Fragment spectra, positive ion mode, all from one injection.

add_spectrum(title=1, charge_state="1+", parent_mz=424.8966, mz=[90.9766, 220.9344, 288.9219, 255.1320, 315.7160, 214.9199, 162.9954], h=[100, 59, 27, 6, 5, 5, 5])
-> Unassigned. Observed at 4.2 min.

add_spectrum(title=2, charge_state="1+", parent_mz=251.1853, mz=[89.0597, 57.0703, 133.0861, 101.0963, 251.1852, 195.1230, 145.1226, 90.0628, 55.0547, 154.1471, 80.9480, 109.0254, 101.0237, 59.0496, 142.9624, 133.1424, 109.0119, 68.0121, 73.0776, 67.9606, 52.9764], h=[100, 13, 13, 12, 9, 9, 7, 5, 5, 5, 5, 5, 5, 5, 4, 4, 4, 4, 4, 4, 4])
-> [M+H]+ of C12H26O5. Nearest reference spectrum Tetraethyleneglycol monobutyl ether, CCCCOCCOCCOCCOCCO; the fit is partial, so an isomer is as likely. Observed at 3.2 min.
Annotated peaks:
- 55.0547 = C4H7+ loss of C8H20O5
- 57.0703 = C4H9+ loss of C8H18O5
- 59.0496 = C3H7O+ loss of C9H20O4
- 89.0597 = C4H9O2+ loss of C8H18O3
- 101.0963 = C6H13O+ loss of C6H14O4
- 133.0861 = C6H13O3+ loss of C6H14O2
- 145.1226 = C8H17O2+ loss of C4H10O3
- 195.1230 = C8H19O5+ loss of C4H8
- 251.1852 = C12H27O5+ precursor

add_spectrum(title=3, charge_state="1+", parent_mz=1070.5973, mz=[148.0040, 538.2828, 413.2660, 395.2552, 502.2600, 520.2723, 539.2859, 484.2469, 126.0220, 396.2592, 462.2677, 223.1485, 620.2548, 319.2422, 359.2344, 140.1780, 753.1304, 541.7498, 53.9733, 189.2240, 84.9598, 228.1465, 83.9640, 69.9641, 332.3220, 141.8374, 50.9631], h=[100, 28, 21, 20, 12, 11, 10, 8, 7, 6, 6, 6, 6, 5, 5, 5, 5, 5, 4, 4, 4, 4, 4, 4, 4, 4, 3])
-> Ion formula C52H93N3NaO14S2+; adduct and structure open. Another ion of the same compound would help confirm this. (p = 0.98). Observed at 3.7 min.
Annotated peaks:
- 126.0220 = C2H8NO3S+
- 228.1465 = C12H19N3Na+

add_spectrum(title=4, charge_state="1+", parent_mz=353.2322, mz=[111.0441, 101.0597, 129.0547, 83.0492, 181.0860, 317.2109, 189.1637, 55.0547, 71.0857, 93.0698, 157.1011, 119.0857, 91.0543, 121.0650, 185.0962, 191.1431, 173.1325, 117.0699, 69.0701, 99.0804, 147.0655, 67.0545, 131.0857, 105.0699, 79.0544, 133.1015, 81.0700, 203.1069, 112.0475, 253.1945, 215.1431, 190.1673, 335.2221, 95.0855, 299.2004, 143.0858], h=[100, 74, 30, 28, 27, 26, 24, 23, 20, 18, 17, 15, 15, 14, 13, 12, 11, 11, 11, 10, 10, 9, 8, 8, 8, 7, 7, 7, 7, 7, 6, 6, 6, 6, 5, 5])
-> Ion formula C20H33O5+; adduct and structure open. (p = 1.00). Observed at 3.5 min.
Annotated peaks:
- 55.0547 = C4H7+
- 67.0545 = C5H7+
- 69.0701 = C5H9+
- 71.0857 = C5H11+
- 79.0544 = C6H7+
- 81.0700 = C6H9+
- 83.0492 = C5H7O+
- 91.0543 = C7H7+
- 93.0698 = C7H9+
- 95.0855 = C7H11+
- 99.0804 = C6H11O+
- 101.0597 = C5H9O2+
- 105.0699 = C8H9+
- 111.0441 = C6H7O2+
- 117.0699 = C9H9+
- 119.0857 = C9H11+
- 121.0650 = C8H9O+
- 129.0547 = C6H9O3+
- 131.0857 = C10H11+
- 133.1015 = C10H13+
- 143.0858 = C11H11+
- 147.0655 = C6H11O4+
- 157.1011 = C12H13+ loss of C8H20O5
- 173.1325 = C13H17+ loss of C7H16O5
- 181.0860 = C10H13O3+ loss of C10H20O2
- 185.0962 = C13H13O+ loss of C7H20O4
- 189.1637 = C14H21+ loss of C6H12O5
- 191.1431 = C13H19O+ loss of C7H14O4
- 253.1945 = C19H25+ loss of CH8O5
- 299.2004 = C20H27O2+ loss of 3 H2O
- 317.2109 = C20H29O3+ loss of 2 H2O
- 335.2221 = C20H31O4+ loss of H2O

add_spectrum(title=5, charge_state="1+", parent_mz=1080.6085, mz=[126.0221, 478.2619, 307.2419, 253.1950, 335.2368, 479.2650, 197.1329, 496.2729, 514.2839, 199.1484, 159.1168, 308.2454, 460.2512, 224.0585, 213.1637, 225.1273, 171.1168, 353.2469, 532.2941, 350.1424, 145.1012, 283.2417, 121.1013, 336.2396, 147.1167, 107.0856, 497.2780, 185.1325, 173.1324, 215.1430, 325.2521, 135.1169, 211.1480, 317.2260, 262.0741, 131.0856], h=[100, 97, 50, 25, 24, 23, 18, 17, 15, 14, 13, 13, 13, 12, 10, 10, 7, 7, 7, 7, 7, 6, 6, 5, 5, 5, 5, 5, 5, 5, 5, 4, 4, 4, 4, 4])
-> Likely formula C26H45NO8S ([2M+NH4]+, ion C52H94N3O16S2+). Class: Steroids and steroid derivatives. Another ion of the same compound would help confirm this. (p = 0.92). Observed at 3.4 min.
Annotated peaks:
- 107.0856 = C8H11+
- 121.1013 = C9H13+
- 126.0221 = C2H8NO3S+
- 131.0856 = C10H11+
- 135.1169 = C10H15+
- 145.1012 = C11H13+
- 147.1167 = C11H15+
- 159.1168 = C12H15+
- 171.1168 = C13H15+
- 173.1324 = C13H17+
- 185.1325 = C14H17+
- 197.1329 = C15H17+
- 199.1484 = C15H19+
- 211.1480 = C16H19+
- 213.1637 = C16H21+
- 215.1430 = C15H19O+
- 224.0585 = C7H14NO5S+
- 253.1950 = C19H25+
- 262.0741 = C10H16NO5S+
- 283.2417 = C21H31+
- 325.2521 = C23H33O+
- 350.1424 = C18H24NO4S+
- 496.2729 = C26H42NO6S+
- 514.2839 = C26H44NO7S+

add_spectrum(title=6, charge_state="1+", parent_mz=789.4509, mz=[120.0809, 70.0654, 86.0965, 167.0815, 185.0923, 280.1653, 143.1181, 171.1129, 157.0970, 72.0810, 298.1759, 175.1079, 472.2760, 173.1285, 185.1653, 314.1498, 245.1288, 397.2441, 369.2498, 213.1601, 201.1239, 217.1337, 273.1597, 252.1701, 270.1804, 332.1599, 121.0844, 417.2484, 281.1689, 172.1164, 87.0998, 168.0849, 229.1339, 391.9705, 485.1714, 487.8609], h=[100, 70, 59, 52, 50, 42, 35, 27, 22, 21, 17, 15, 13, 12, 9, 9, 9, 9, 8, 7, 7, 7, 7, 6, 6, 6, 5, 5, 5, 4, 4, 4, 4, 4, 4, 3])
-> Likely formula C38H60N8O10 ([M+H]+, ion C38H61N8O10+). Class: Polypeptides. (p = 0.93). Observed at 3.1 min.
Annotated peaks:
- 70.0654 = C4H8N+
- 72.0810 = C4H10N+
- 86.0965 = C5H12N+
- 120.0809 = C8H10N+
- 143.1181 = C7H15N2O+
- 157.0970 = C7H13N2O2+
- 167.0815 = C8H11N2O2+
- 171.1129 = C8H15N2O2+
- 173.1285 = C8H17N2O2+
- 175.1079 = C7H15N2O3+
- 185.0923 = C8H13N2O3+
- 185.1653 = C10H21N2O+
- 201.1239 = C9H17N2O3+
- 213.1601 = C11H21N2O2+
- 217.1337 = C13H17N2O+
- 245.1288 = C14H17N2O2+
- 252.1701 = C13H22N3O2+
- 273.1597 = C16H21N2O2+
- 280.1653 = C14H22N3O3+
- 298.1759 = C14H24N3O4+
- 314.1498 = C17H20N3O3+
- 332.1599 = C17H22N3O4+
- 417.2484 = C21H37O8+
- 472.2760 = C21H38N5O7+

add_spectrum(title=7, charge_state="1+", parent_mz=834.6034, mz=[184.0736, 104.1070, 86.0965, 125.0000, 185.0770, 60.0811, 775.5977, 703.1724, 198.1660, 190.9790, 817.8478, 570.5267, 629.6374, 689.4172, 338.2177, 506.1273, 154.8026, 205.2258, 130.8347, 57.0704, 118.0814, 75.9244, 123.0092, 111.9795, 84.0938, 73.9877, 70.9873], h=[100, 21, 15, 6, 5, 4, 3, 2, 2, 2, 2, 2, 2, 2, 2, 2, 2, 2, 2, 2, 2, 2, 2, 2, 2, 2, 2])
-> Lipid: PC 40:6 (C48H84NO8P, [M+H]+). Observed at 5.8 min.
Annotated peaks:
- 86.0965 = C5H12N+
- 104.1070 = C5H14NO+
- 125.0000 = C2H6O4P+
- 184.0736 = C5H15NO4P+

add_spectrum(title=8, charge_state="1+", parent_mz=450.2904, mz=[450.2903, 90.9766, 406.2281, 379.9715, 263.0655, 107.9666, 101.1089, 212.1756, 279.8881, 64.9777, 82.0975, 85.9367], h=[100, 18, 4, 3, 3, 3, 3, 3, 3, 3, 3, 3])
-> Unknown. Observed at 5.2 min.

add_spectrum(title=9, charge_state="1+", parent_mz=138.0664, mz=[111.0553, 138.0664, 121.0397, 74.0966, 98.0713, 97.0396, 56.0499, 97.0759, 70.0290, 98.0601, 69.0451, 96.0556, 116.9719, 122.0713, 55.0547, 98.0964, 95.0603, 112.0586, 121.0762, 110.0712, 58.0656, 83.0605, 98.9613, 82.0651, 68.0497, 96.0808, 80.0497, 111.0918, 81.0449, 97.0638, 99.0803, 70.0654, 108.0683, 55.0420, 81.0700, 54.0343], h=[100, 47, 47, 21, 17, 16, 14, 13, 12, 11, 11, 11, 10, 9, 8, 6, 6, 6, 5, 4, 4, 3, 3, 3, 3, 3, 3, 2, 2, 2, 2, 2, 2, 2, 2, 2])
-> Ion formula C6H8N3O+; adduct and structure open. (p = 0.93). Observed at 8.2 min.
Annotated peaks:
- 55.0547 = C4H7+ loss of C2HN3O
- 56.0499 = C3H6N+ loss of C3H2N2O
- 69.0451 = C3H5N2+ loss of C3H3NO
- 70.0290 = C3H4NO+ loss of C3H4N2
- 95.0603 = C5H7N2+ loss of HNCO
- 96.0556 = C4H6N3+ loss of C2H2O
- 97.0396 = C4H5N2O+ loss of C2H3N
- 98.0601 = C5H8NO+ loss of CN2
- 110.0712 = C5H8N3+ loss of CO
- 111.0553 = C5H7N2O+ loss of HCN
- 121.0397 = C6H5N2O+ loss of NH3
- 138.0664 = C6H8N3O+ precursor

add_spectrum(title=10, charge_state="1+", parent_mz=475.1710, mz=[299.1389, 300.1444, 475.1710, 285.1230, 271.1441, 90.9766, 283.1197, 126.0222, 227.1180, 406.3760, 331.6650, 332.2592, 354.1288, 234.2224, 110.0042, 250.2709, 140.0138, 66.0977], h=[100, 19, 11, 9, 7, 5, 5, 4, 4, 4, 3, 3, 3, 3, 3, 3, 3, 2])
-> No annotation. Observed at 3.5 min.

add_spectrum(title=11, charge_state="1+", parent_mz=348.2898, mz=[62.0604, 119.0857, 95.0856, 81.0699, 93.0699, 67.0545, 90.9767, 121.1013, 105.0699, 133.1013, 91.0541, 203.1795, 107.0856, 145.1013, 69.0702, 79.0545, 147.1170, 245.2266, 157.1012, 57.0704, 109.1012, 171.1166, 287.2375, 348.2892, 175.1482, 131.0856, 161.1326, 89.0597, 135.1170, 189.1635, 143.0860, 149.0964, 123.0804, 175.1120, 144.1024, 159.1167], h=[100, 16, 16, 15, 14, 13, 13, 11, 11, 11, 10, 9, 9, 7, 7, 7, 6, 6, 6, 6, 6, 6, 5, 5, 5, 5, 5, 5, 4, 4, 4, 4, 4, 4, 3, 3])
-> NAE 20:4, C22H37NO2, [M+H]+; N-acylethanolamine by its class-specific fragments. Observed at 5.9 min.
Annotated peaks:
- 57.0704 = C4H9+
- 62.0604 = C2H8NO+
- 67.0545 = C5H7+
- 69.0702 = C5H9+
- 79.0545 = C6H7+
- 81.0699 = C6H9+
- 91.0541 = C7H7+
- 93.0699 = C7H9+
- 95.0856 = C7H11+
- 105.0699 = C8H9+
- 107.0856 = C8H11+
- 109.1012 = C8H13+
- 119.0857 = C9H11+
- 121.1013 = C9H13+
- 131.0856 = C10H11+
- 133.1013 = C10H13+
- 135.1170 = C10H15+
- 143.0860 = C11H11+
- 145.1013 = C11H13+
- 147.1170 = C11H15+
- 149.0964 = C10H13O+ loss of C12H25NO
- 157.1012 = C12H13+ loss of C10H25NO2
- 161.1326 = C12H17+ loss of C10H21NO2
- 171.1166 = C13H15+ loss of C9H23NO2
- 175.1482 = C13H19+ loss of C9H19NO2
- 189.1635 = C14H21+ loss of C8H17NO2
- 203.1795 = C15H23+ loss of C7H15NO2
- 245.2266 = C18H29+ loss of C4H9NO2
- 287.2375 = C20H31O+ loss of C2H7NO
- 348.2892 = C22H38NO2+ precursor

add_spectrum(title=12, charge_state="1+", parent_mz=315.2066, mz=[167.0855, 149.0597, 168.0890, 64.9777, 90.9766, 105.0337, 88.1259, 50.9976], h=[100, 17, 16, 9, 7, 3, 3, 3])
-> Ion formula probably C19H27N2O2+. (p = 0.51). Observed at 4.4 min.
Ranked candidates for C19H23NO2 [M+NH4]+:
- 4-(2-benzhydryloxyethyl)morpholine, c1ccc(C(OCCN2CCOCC2)c2ccccc2)cc1 12%
- none of these 88%
Annotated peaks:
- 149.0597 = C9H9O2+ loss of C10H18N2
- 167.0855 = C13H11+ loss of C6H16N2O2

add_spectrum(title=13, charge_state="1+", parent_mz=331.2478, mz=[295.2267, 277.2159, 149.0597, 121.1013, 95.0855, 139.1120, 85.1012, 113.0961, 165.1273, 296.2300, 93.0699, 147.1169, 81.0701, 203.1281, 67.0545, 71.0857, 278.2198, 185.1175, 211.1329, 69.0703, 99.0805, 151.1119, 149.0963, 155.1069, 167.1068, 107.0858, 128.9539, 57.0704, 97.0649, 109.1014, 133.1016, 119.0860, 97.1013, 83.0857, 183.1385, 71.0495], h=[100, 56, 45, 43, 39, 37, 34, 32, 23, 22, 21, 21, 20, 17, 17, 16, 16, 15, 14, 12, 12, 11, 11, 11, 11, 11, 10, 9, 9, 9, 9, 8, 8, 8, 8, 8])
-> Likely formula C18H34O5 ([M+H]+, ion C18H35O5+). (p = 0.97). Observed at 4.4 min.
Annotated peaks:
- 57.0704 = C4H9+
- 67.0545 = C5H7+
- 69.0703 = C5H9+
- 71.0495 = C4H7O+
- 71.0857 = C5H11+
- 81.0701 = C6H9+
- 83.0857 = C6H11+
- 85.1012 = C6H13+
- 93.0699 = C7H9+
- 95.0855 = C7H11+
- 97.0649 = C6H9O+
- 97.1013 = C7H13+
- 99.0805 = C6H11O+
- 107.0858 = C8H11+
- 109.1014 = C8H13+
- 113.0961 = C7H13O+
- 119.0860 = C9H11+
- 121.1013 = C9H13+
- 133.1016 = C10H13+ loss of C8H22O5
- 139.1120 = C9H15O+ loss of C9H20O4
- 147.1169 = C11H15+ loss of C7H20O5
- 149.0597 = C9H9O2+ loss of C9H26O3
- 149.0963 = C10H13O+ loss of C8H22O4
- 151.1119 = C10H15O+ loss of C8H20O4
- 155.1069 = C9H15O2+ loss of C9H20O3
- 165.1273 = C11H17O+ loss of C7H18O4
- 167.1068 = C10H15O2+ loss of C8H20O3
- 183.1385 = C11H19O2+ loss of C7H16O3
- 185.1175 = C10H17O3+ loss of C8H18O2
- 203.1281 = C10H19O4+ loss of C8H16O
- 277.2159 = C18H29O2+ loss of 3 H2O
- 295.2267 = C18H31O3+ loss of 2 H2O

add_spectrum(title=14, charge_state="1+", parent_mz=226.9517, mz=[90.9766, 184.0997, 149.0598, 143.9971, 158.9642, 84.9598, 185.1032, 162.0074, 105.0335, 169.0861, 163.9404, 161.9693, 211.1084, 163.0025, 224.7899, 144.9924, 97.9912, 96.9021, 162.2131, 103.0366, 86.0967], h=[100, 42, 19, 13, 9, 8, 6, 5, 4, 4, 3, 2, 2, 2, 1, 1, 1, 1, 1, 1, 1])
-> Not annotated. Observed at 3.2 min.

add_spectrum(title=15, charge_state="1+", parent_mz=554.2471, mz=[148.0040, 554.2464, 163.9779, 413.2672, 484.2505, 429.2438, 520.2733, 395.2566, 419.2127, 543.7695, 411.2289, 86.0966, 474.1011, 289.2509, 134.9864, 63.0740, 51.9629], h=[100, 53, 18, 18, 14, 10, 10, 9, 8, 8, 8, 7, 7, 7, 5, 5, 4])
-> Not annotated. Observed at 3.7 min.

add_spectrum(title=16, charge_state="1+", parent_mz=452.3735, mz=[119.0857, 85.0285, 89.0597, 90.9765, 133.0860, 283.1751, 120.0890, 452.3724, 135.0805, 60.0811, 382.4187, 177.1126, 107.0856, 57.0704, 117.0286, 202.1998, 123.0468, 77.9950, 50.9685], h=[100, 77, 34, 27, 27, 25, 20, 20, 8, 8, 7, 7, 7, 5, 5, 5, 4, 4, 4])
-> Ion formula C27H50NO4+; adduct and structure open. Class: Fatty Acyls. (p = 0.98). Observed at 5.6 min.
Annotated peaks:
- 57.0704 = C4H9+
- 60.0811 = C3H10N+
- 85.0285 = C4H5O2+
- 107.0856 = C8H11+
- 119.0857 = C9H11+
- 135.0805 = C9H11O+
- 452.3724 = C27H50NO4+ precursor

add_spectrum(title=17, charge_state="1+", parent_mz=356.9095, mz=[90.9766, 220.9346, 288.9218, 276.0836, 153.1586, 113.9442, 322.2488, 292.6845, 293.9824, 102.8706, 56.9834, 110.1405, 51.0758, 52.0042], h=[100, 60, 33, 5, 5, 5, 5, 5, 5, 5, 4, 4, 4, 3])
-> Not annotated. Observed at 3.6 min.

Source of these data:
Organism or sample type: Mus sp.
MS platform: Q Exactive
Material: small intestine lumen contents
Data set: Mice GI lumen contents
